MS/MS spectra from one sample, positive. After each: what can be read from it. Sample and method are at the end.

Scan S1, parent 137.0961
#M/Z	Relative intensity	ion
55.055	2	C4H7+
55.935	9
56.965	2
58.996	1
67.055	8	C5H7+
69.034	3	C4H5O+
74.895	2
79.055	4	C6H7+
81.070	6	C6H9+
82.066	2
91.055	35	C7H7+
93.070	11	C7H9+
94.074	3
95.049	5	C6H7O+
95.086	9	C7H11+
96.045	5
109.065	4	C7H9O+
109.101	9	C8H13+
114.971	5
115.042	2
118.065	2
119.049	4
119.086	26	C9H11+
121.059	2
122.036	3
128.951	10
137.096	100	precursor
Best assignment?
Ion formula C9H13O+; adduct and structure open. RT = 2.7 min

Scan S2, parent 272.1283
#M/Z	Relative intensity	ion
55.055	20	C4H7+
56.050	3
70.066	6	C4H8N+
72.081	3	C4H10N+
83.050	7	C5H7O+
84.081	15	C5H10N+
86.097	4	C5H12N+
101.060	26	C5H9O2+
116.070	2
120.081	4	C8H10N+
130.086	3	C6H12NO2+
172.075	69	C11H10NO+
224.127	3
263.733	3
272.128	100	precursor
Identity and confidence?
Ion formula C16H18NO3+; adduct and structure open. RT = 2.8 min

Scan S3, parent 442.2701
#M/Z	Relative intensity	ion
70.066	12	C4H8N+
72.081	46	C4H10N+
73.052	2
74.060	2
81.033	2
84.081	17	C5H10N+
86.097	8	C5H12N+
107.049	14	C7H7O+
110.071	2
112.112	5	C7H14N+
116.071	7	C5H10NO2+
120.081	2
128.070	2
147.062	2
149.060	5	C9H9O2+
156.858	2
205.133	15
206.117	100	C12H16NO2+
207.121	4
220.133	7	C13H18NO2+
223.143	3
276.208	6	C16H26N3O+
277.192	6	C16H25N2O2+
294.217	5
425.244	6	C25H33N2O4+
442.270	56	precursor
What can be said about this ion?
C25H36N3O4+; most likely C25H35N3O4 as [M+H]+. No structure assigned. Likely class: Phenols. RT = 2.8 min.
Structure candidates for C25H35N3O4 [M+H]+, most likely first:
- NCCCCN(CCCNC(=O)CCc1ccc(O)cc1)C(=O)CCc1ccc(O)cc1 (in silico): 17%
- O=C(CCc1ccc(O)cc1)NCCCCNCCCNC(=O)CCc1ccc(O)cc1 (in silico): 3%
- other: 80%

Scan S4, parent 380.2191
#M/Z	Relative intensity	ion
56.050	1
70.066	3
72.081	1
74.061	7	C3H8NO+
84.045	3
84.081	4	C5H10N+
86.097	21	C5H12N+
101.071	17	C4H9N2O+
116.071	2
120.081	4	C8H10N+
130.087	1
142.123	6	C8H16NO+
143.118	5	C7H15N2O+
166.086	4	C9H12NO2+
169.134	1
187.144	100	C9H19N2O2+
188.148	4
215.139	17	C10H19N2O3+
What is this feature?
C19H30N3O5+; most likely C19H29N3O5 as [M+H]+. No structure assigned. Likely class: Polypeptides. RT = 2.8 min.
Structure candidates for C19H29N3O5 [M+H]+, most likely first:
- Thr-Ile-Phe, CCC(C)C(NC(=O)C(N)C(C)O)C(=O)NC(Cc1ccccc1)C(=O)O: 44%
- Thr-Leu-Phe, CC(C)CC(NC(=O)C(N)C(C)O)C(=O)NC(Cc1ccccc1)C(=O)O: 7%
- other: 49%

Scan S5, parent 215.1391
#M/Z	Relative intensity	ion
56.050	11	C3H6N+
58.066	6	C3H8N+
69.071	7	C5H9+
70.066	12	C4H8N+
72.081	4	C4H10N+
73.040	2
74.061	54	C3H8NO+
84.045	7	C4H6NO+
84.081	6	C5H10N+
86.097	89	C5H12N+
101.071	51	C4H9N2O+
102.056	3
116.071	5	C5H10NO2+
124.112	5	C8H14N+
126.092	5	C7H12NO+
126.127	3
130.979	2
142.123	29	C8H16NO+
143.118	16	C7H15N2O+
162.054	2
169.076	8
170.061	3
179.925	3
187.144	100	C9H19N2O2+
188.146	3
191.074	3
Which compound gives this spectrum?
Ion formula C10H19N2O3+; adduct and structure open. May be an in-source fragment of S4. RT = 2.8 min

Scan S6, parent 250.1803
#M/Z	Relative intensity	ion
55.055	14	C4H7+
59.050	2
64.973	1
70.066	3	C4H8N+
83.050	8	C5H7O+
84.081	7	C5H10N+
86.097	2
101.060	23	C5H9O2+
107.049	5	C7H7O+
120.081	1
130.086	2
134.096	2
150.128	60	C10H16N+
151.131	3
189.090	2
204.101	2
205.170	5
207.113	3
232.062	2
233.118	2
250.180	100	precursor
Annotation?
Ion formula C15H24NO2+; adduct and structure open. RT = 2.8 min

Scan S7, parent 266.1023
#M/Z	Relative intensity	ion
55.055	7	C4H7+
59.050	2	C3H7O+
69.070	1
70.066	2	C4H8N+
73.949	1
82.066	1	C5H8N+
83.049	2	C5H7O+
84.081	6	C5H10N+
93.070	1	C7H9+
95.013	2	C5H3O2+
95.086	1	C7H11+
100.076	2	C5H10NO+
101.060	9	C5H9O2+
110.060	6	C6H8NO+
120.081	2	C8H10N+
124.077	1
138.055	6	C7H8NO2+
152.070	3	C8H10NO2+
154.086	1	C8H12NO2+
166.050	13	C8H8NO3+
166.086	2	C9H12NO2+
182.049	1
192.102	4	C11H14NO2+
202.087	2	C12H12NO2+
210.113	9	C11H16NO3+
220.096	3	C12H14NO3+
238.107	26	C12H16NO4+
239.110	2
247.131	2
248.092	2	C13H14NO4+
248.132	1
266.102	100	precursor
Identity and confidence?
Ion formula C13H16NO5+; adduct and structure open. RT = 2.9 min

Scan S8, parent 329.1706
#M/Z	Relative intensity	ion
69.071	2
70.066	6	C4H8N+
72.081	3
82.066	3
84.081	12	C5H10N+
86.097	27	C5H12N+
93.070	2
94.065	2
98.061	2
100.076	2
107.049	2
110.060	3
124.076	5	C7H10NO+
126.055	8	C6H8NO2+
128.071	3
132.102	6	C6H14NO2+
136.076	2
138.055	2
140.071	9	C7H10NO2+
142.086	5	C7H12NO2+
152.071	86	C8H10NO2+
152.106	6	C9H14NO+
153.074	3
154.086	7	C8H12NO2+
170.081	100	C8H12NO3+
171.085	5
180.065	11	C9H10NO3+
197.093	11	C9H13N2O3+
212.128	3
229.098	5	C13H13N2O2+
239.138	2
265.155	10	C14H21N2O3+
282.144	3
283.167	6
293.149	3
311.159	5
Identity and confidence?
C15H25N2O6+; most likely C15H24N2O6 as [M+H]+. No structure assigned. RT = 2.9 min

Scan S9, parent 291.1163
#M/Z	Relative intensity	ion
61.011	4	C2H5S+
69.071	2
70.066	2
74.024	4	C2H4NO2+
84.081	4	C5H10N+
88.040	2
106.066	3
114.055	3
118.065	3
129.070	3
130.065	28	C9H8N+
144.081	69	C10H10N+
145.084	3
146.060	25	C9H8NO+
150.055	37	C8H8NO2+
151.058	2
155.073	2
156.081	29	C11H10N+
158.096	7	C11H12N+
162.058	2
167.073	2
168.081	4	C12H10N+
169.088	2
170.096	100	C12H12N+
171.101	6
182.096	12	C13H12N+
188.071	38	C11H10NO2+
189.073	2
197.107	2
199.122	5
218.100	16	C13H16NS+
226.086	6	C14H12NO2+
243.113	64	C14H15N2O2+
244.116	5
274.090	2
291.114	8	precursor
What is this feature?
C15H19N2O2S+; most likely C15H18N2O2S as [M+H]+. No structure assigned. RT = 2.9 min.
Structure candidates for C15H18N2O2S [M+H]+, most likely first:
- CSCCC1NC(C(=O)O)Cc2c1[nH]c1ccccc21 (in silico): 19%
- other: 81%

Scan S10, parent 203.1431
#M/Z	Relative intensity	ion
69.071	3
70.066	5
84.045	3
84.081	8
86.097	2
91.055	2
95.086	3
97.065	2
101.105	2
105.070	3
107.086	3
119.086	52	C9H11+
126.055	4
131.085	4	C10H11+
133.065	4	C9H9O+
133.102	3
133.145	2
138.055	3
144.066	3
145.101	4	C11H13+
148.075	3
157.101	5	C12H13+
159.117	100	C12H15+
160.120	6
161.060	3
161.132	3
175.148	3
185.132	8	C14H17+
203.142	30	precursor
What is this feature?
Ion formula C14H19O+; adduct and structure open. RT = 3.0 min

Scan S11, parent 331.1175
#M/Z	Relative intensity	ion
70.066	4
72.081	3
81.070	2
84.081	6
86.097	2
107.049	1
116.071	2
120.081	2
121.065	3
123.044	14	C7H7O2+
127.072	1
149.060	100	C9H9O2+
150.063	3
161.060	6	C10H9O2+
165.055	11	C9H9O3+
175.075	2
177.054	1
225.091	2
249.091	2
267.101	1
277.086	2
280.073	2
295.096	11	C18H15O4+
300.909	1
313.107	16	C18H17O5+
331.120	4	precursor
Which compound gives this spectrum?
C18H19O6+; most likely C18H18O6 as [M+H]+. No structure assigned. Likely class: Furanoid lignans. RT = 3.0 min.
Structure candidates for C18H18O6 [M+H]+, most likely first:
- 3,4-bis[(3,4-dihydroxyphenyl)methyl]oxolan-2-one, O=C1OCC(Cc2ccc(O)c(O)c2)C1Cc1ccc(O)c(O)c1: 13%
- O=C1OCC(Cc2cc(O)cc(O)c2)C1Cc1cc(O)cc(O)c1 (in silico): 6%
- other: 81%

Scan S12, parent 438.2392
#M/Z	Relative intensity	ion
53.950	2
70.066	11
72.081	27	C4H10N+
74.061	2
84.081	10
86.097	6
112.112	3
113.152	1
116.071	5
119.049	3	C8H7O+
120.081	6
123.113	2
129.139	2	C7H17N2+
130.087	3
147.044	96	C9H7O2+
148.048	4
155.118	2
203.118	9	C12H15N2O+
204.102	100	C12H14NO2+
205.105	6
218.118	7
221.128	9	C12H17N2O2+
244.082	2
274.190	10
275.149	2
275.176	22	C16H23N2O2+
292.202	67	C16H26N3O2+
293.205	6
318.180	2
373.440	2
379.783	2
421.207	3
438.240	40	precursor
What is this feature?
C25H31N3O4, [M+H]+: Dicoumaroyl Spermidine or an isomer (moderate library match). O=C(C=Cc1ccc(O)cc1)NCCCCNCCCNC(=O)C=Cc1ccc(O)cc1. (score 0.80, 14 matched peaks). RT = 3.0 min

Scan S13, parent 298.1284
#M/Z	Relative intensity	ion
55.055	6	C4H7+
70.066	8	C4H8N+
72.082	4
82.066	7	C5H8N+
83.050	4	C5H7O+
84.081	23	C5H10N+
85.085	3
86.097	33	C5H12N+
98.098	3
101.060	6	C5H9O2+
111.044	7	C6H7O2+
121.029	3
123.044	3
139.039	22	C7H7O3+
149.060	5	C9H9O2+
157.050	14	C7H9O4+
167.034	100	C8H7O4+
180.101	7
196.133	3
213.073	5
220.899	3
222.112	15	C12H16NO3+
250.265	3
251.214	4
252.123	34	C13H18NO4+
252.214	3
What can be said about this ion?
C14H20NO6+; most likely C14H19NO6 as [M+H]+. No structure assigned. Likely class: Carboxylic acids and derivatives. RT = 3.0 min

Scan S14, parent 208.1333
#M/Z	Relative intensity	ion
53.948	4
55.055	13	C4H7+
67.055	6	C5H7+
84.081	14	C5H10N+
86.945	5
98.026	5
101.060	18	C5H9O2+
108.045	6	C6H6NO+
108.081	47	C7H10N+
122.097	14	C8H12N+
135.957	5
147.115	5
148.112	9	C10H14N+
149.060	11	C9H9O2+
161.928	5
162.054	37
162.091	6	C10H12NO+
180.101	6	C10H14NO2+
192.916	5
202.029	5
203.938	9
208.133	100	precursor
Best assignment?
Ion formula C12H18NO2+; adduct and structure open. RT = 3.1 min

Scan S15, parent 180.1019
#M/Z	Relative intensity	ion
56.965	2
80.050	3	C5H6N+
93.070	2	C7H9+
101.060	1	C5H9O2+
103.053	1
110.097	3	C7H12N+
119.087	1
120.081	11	C8H10N+
121.065	2	C8H9O+
121.089	6	C8H11N+•
121.101	1	C9H13+
134.096	3	C9H12N+
136.112	3	C9H14N+
137.059	3	C8H9O2+
138.091	15	C8H12NO+
139.039	2
152.107	6	C9H14NO+
162.091	4	C10H12NO+
174.985	3
180.102	100	precursor
Identity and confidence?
Ion formula C10H14NO2+; adduct and structure open. RT = 3.1 min

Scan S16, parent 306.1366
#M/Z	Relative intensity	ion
55.019	5	C3H3O+
55.055	3
67.055	5	C5H7+
69.071	4	C5H9+
70.066	3
84.081	4
87.027	27	C4H7S+
95.086	32	C7H11+
100.022	12	C4H6NS+
124.112	3
126.037	5	C6H8NS+
129.074	5	C7H13S+
132.011	4
146.027	51	C5H8NO2S+
153.073	8	C9H13S+
155.089	3
158.027	10	C6H8NO2S+
172.042	28	C7H10NO2S+
180.102	10	C10H14NO2+
181.105	4
182.100	9	C10H16NS+
184.133	3
196.115	7	C11H18NS+
198.095	4	C10H16NOS+
201.094	100	C10H17O2S+
202.097	4
216.106	5	C10H18NO2S+
224.110	6	C12H18NOS+
228.105	50	C11H18NO2S+
242.121	36	C12H20NO2S+
244.137	4
260.131	13	C12H22NO3S+
270.115	7
288.126	69
289.128	4
306.136	90	precursor
Best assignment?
C13H24NO5S+; most likely C13H23NO5S as [M+H]+. No structure assigned. Likely class: Carboxylic acids and derivatives. RT = 3.1 min

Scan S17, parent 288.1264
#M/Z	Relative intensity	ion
67.055	3
69.071	3
70.066	5	C4H8N+
72.082	3
73.011	3
74.007	2
81.070	4	C6H9+
84.081	8	C5H10N+
86.006	4
86.097	4	C5H12N+
87.022	2
87.027	9	C4H7S+
93.070	3
95.086	10	C7H11+
96.045	2
107.085	3
114.037	5	C5H8NS+
114.055	2
120.012	2
124.112	3
130.065	2
132.012	4
140.070	4
142.032	2
148.075	2
153.073	2
158.026	2
160.042	4
172.042	3
182.100	4
201.094	18
224.110	2
228.104	11
242.121	100	C12H20NO2S+
243.124	7
288.126	45	precursor
Which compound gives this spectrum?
Ion formula C13H22NO4S+; adduct and structure open. RT = 3.1 min

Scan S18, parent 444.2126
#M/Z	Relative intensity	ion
70.066	6	C4H8N+
72.081	3
76.040	4
84.045	2
84.081	8	C5H10N+
86.097	16	C5H12N+
87.100	2
88.040	5	C3H6NO2+
98.097	2
105.070	2
108.044	4	C6H6NO+
116.070	2
120.081	6	C8H10N+
122.060	6	C7H8NO+
126.055	28	C6H8NO2+
130.086	2
132.081	5	C9H10N+
138.055	12	C7H8NO2+
144.102	33	C7H14NO2+
154.086	4
166.050	42	C8H8NO3+
188.071	2
188.143	13
233.128	4	C13H17N2O2+
234.149	7	C14H20NO2+
251.139	100	C13H19N2O3+
252.142	6
253.760	2
273.158	2
279.133	3
297.144	31	C14H21N2O5+
299.136	2
319.165	18	C17H23N2O4+
396.842	2
422.744	2
444.212	97	precursor
Best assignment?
C23H30N3O6+; most likely C23H29N3O6 as [M+H]+. No structure assigned. Likely class: Carboxylic acids and derivatives. RT = 3.1 min

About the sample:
Organism or sample type: Rattus norvegicus
Mass spectrometer: Q Exactive
Study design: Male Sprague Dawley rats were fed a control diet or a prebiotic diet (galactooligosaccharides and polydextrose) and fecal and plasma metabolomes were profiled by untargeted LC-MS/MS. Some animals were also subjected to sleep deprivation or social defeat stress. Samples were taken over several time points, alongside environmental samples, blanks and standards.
Sample metadata: strain: Sprague Dawley; time: time point 1; extract: methanol-water methanol-water (1:1); method: C18 reverse phase, positive mode, Q Exactive; treatment: prebiotic diet (GOS and polydextrose); material: feces; latitude and longitude as deposited: 42.06 N, 87.67 W
Data set: ONR Primary - Stool and Plasma
